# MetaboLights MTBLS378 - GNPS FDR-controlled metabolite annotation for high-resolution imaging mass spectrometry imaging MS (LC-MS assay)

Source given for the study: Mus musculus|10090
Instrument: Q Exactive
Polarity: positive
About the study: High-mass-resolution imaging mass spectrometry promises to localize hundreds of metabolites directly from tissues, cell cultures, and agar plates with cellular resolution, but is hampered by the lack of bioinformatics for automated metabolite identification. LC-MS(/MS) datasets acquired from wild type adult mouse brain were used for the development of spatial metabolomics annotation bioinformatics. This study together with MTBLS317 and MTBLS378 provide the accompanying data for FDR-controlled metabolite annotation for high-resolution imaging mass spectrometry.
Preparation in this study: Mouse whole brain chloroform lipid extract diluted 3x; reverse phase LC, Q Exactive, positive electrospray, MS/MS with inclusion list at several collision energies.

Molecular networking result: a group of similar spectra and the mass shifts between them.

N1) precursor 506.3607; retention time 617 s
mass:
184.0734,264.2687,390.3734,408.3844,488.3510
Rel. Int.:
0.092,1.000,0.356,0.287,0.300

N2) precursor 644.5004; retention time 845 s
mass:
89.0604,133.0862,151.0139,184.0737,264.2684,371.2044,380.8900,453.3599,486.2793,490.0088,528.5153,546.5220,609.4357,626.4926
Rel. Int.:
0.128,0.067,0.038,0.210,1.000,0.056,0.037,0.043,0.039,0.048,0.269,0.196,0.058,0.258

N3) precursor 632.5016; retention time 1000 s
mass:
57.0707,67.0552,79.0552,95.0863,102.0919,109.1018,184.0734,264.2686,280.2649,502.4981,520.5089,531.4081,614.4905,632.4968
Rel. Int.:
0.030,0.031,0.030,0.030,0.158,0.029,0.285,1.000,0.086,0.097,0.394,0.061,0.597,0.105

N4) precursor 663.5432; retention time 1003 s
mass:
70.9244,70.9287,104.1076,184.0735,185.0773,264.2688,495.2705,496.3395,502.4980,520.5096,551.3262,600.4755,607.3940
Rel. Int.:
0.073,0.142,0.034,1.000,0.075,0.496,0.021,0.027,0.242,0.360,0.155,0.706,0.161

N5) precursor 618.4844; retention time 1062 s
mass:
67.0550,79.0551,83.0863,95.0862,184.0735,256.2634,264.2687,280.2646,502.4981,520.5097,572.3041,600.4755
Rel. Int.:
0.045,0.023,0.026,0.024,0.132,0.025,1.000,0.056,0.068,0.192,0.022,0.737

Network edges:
N3 = N5 +CH2 (14.0173)
N5 = N1 +C8H16 (112.1237)
N2 = N5 +C2H2 (26.0161)
N4 = N5 +C2H7N (45.0588)

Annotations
N5: Likely formula C34H68NO6P ([M+H]+, ion C34H69NO6P+). Likely class: Sphingolipids.
N3: Likely formula C35H70NO6P ([M+H]+, ion C35H71NO6P+).
N1: Main product ions: 488.3510 C26H51NO5P+, 264.2687 C18H34N+. [M+H]+ of CerP 26:1;O2, C26H52NO6P.
N2: Likely formula C36H70NO6P ([M+H]+, ion C36H71NO6P+). Likely class: Sphingolipids.
N4: Fragments are those of a sphingomyelin. Mass fits SM 31:0;O2, C36H75N2O6P, as [M+H]+.
